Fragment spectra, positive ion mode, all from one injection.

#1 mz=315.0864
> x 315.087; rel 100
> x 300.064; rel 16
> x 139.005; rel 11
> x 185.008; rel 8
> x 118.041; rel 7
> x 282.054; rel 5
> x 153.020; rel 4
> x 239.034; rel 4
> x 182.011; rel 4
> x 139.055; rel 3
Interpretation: Ion C17H15O6+, likely [M+H]+ of C17H14O6; structure open. Estimated probability 0.98. It comes off at 7.0 min.
Structure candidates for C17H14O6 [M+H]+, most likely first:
- 25% Irisolidone, COc1ccc(-c2coc3cc(O)c(OC)c(O)c3c2=O)cc1
- 9% 5,7-dihydroxy-2',6-dimethoxyisoflavone, COc1ccccc1-c1coc2cc(O)c(OC)c(O)c2c1=O
- 66% something else
Peaks:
- 315.087 = C17H15O6+ precursor
- 300.064 = C16H12O6+•
- 282.054 = C16H10O5+•
- 185.008 = C7H5O6+
- 153.020 = C7H5O4+
- 139.055 = C11H7+
- 118.041 = C8H6O+•

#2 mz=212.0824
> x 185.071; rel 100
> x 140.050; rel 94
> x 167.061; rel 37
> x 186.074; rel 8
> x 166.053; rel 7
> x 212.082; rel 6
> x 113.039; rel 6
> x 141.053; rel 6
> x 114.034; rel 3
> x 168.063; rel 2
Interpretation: Ion C12H10N3O+, likely [M+H]+ of C12H9N3O; structure open. Estimated probability 1.00. It comes off at 7.1 min.
Structure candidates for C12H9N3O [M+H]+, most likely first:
- 32% 9H-Pyrido[3,4-b]indole-1-carboxamide, NC(=O)c1nccc2c1[nH]c1ccccc12
- 11% 9H-pyrido[3,4-b]indole-3-carboxamide, NC(=O)c1cc2c(cn1)[nH]c1ccccc12
- 5% 1H-indeno[1,2-b]pyrazine-2-carboxamide, NC(=O)c1cnc2c3ccccc3cc-2[nH]1
- 52% something else
Peaks:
- 212.082 = C12H10N3O+ precursor
- 185.071 = C11H9N2O+ (HCN lost)
- 167.061 = C11H7N2+ (CH3NO lost)
- 140.050 = C10H6N+ (C2H4N2O lost)
- 113.039 = C9H5+ (C3H5N3O lost)

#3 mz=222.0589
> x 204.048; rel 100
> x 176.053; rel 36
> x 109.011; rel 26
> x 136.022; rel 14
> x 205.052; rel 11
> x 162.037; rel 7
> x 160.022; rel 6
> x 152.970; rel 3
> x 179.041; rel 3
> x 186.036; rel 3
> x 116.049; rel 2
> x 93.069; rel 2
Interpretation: Ion C11H12NO2S+, likely [M+H]+ of C11H11NO2S; structure open. Estimated probability 0.94. It comes off at 7.1 min.
Structure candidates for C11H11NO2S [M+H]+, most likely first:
- 25% 4-(1,3-benzothiazol-2-yl)butanoic acid, O=C(O)CCCc1nc2ccccc2s1
- 75% something else
Peaks:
- 204.048 = C11H10NOS+ (H2O lost)
- 176.053 = C10H10NS+ (CH2O2 lost)
- 162.037 = C9H8NS+ (C2H4O2 lost)
- 160.022 = C9H6NS+ (C2H6O2 lost)
- 136.022 = C7H6NS+ (C4H6O2 lost)
- 109.011 = C6H5S+

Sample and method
MS platform: ESI-qQTOF Impact II
Run details: medium: A1 medium; method: positive mode LC-MS/MS; extract: ethyl acetate crude extract; run type: medium control
Dataset: Streptomyces sp. BRA-346 HeterologousExpression
Keywords: Marine Bacteria, Heterologous Expression, Epoxyketone peptides, Proteasome inhibitors, Metabolomics, NP3_MS_Workflow
Repository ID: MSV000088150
